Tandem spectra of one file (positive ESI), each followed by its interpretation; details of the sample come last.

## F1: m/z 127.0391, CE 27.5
Big peaks: [81.0340 [C5H5O+ (loss of CH2O2)]]
Mid-size peaks: [53.0394 [C4H5+ (loss of C2H2O3)]	69.0341 [C4H5O+ (loss of C2H2O2)]	99.0443 [C5H7O2+ (loss of CO)]	109.0286 [C6H5O2+ (loss of H2O)]	127.0390 [C6H7O3+ (precursor)]]
Small peaks: [55.0187	55.0550	56.9655	57.0343	67.9355	71.0134 [C3H3O2+ (loss of C3H4O)]	71.0498 [C4H7O+ (loss of C2O2)]	81.0705	85.0290	97.0287 [C5H5O2+ (loss of CH2O)]	109.0651	110.0239]
ID: Ion formula C6H7O3+; adduct and structure open. Confidence 1.00.

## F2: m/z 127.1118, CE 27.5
Big peaks: [67.0549 [C5H7+ (loss of C3H8O)]	69.0705 [C5H9+ (loss of C3H6O)]	81.0340	109.1014 [C8H13+ (loss of H2O)]]
Mid-size peaks: [53.0394 [C4H5+ (loss of C4H10O)]	55.0550 [C4H7+ (loss of C4H8O)]	57.0343 [C3H5O+ (loss of C5H10)]	69.0342 [C4H5O+ (loss of C4H10)]	71.0498 [C4H7O+ (loss of C4H8)]	81.0704 [C6H9+ (loss of C2H6O)]	84.0154	93.0207	99.0444	109.0286	127.1117 [C8H15O+ (precursor)]]
Small peaks: [55.0186 [C3H3O+ (loss of C5H12)]	67.9355	79.0547 [C6H7+ (loss of C2H8O)]	83.0497 [C5H7O+ (loss of C3H8)]	83.0861 [C6H11+ (loss of C2H4O)]	97.0287	109.0650]
ID: C8H15O+; most likely C8H14O as [M+H]+. No structure assigned. Confidence 0.95.

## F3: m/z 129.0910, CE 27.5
Big peaks: [57.0343 [C3H5O+ (loss of C4H8O)]	69.0705 [C5H9+ (loss of C2H4O2)]	97.0651 [C6H9O+ (loss of CH4O)]]
Mid-size peaks: [79.0547 [C6H7+ (loss of CH6O2)]	129.0910 [C7H13O2+ (precursor)]]
Small peaks: [53.0028	55.0186	55.0550	67.0549	69.0341	71.0498 [C4H7O+ (loss of C3H6O)]	81.0703	84.0451	85.0289	111.0807]
ID: Ion formula C7H13O2+; adduct and structure open. Class: Organooxygen compounds. Confidence 0.99.
Possible structures for C7H12O2 [M+H]+ (probability): 0.38 6-methoxyhex-4-en-3-one, CCC(=O)C=CCOC; 0.13 1-methoxy-2-methylpent-1-en-3-one, CCC(=O)C(C)=COC; 0.07 4-methoxyhex-2-enal, CCC(C=CC=O)OC; 0.03 C=CC(OC)C(=O)CC (in silico); 0.39 something else

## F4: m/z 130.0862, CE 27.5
Big peaks: [84.0812 [C5H10N+ (loss of CH2O2)]]
Mid-size peaks: [130.0861 [C6H12NO2+ (precursor)]]
Small peaks: [56.0502	112.0757]
ID: C6H12NO2+; most likely C6H11NO2 as [M+H]+. No structure assigned. Confidence 0.98.
Possible structures for C6H11NO2 [M+H]+ (probability): 0.30 Pipecolic acid, O=C(O)C1CCCCN1; 0.05 2-(aziridin-1-yl)butanoic acid, CCC(C(=O)O)N1CC1; 0.65 something else

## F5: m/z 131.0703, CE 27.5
Big peaks: [57.0707 [C4H9+ (loss of C2H2O3)]	67.0549 [C5H7+ (loss of CH2O2 + H2O)]	95.0495 [C6H7O+ (loss of 2 H2O)]]
Mid-size peaks: [71.0498 [C4H7O+ (loss of C2H4O2)]	85.0653 [C5H9O+ (loss of CH2O2)]	113.0599 [C6H9O2+ (loss of H2O)]	131.0701 [C6H11O3+ (precursor)]]
Small peaks: [53.0029	57.0342 [C3H5O+ (loss of C3H6O2)]	59.0499	65.0393	69.0705 [C5H9+ (loss of CH2O3)]	97.0097]
ID: C6H11O3+; most likely C6H10O3 as [M+H]+. No structure assigned. Confidence 0.94.

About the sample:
Source given for the study: Cercis glabra
Acquired on: Q Exactive
Dataset: Reference metabolome of Cercis glabra, several tissues, redundant spectra removed
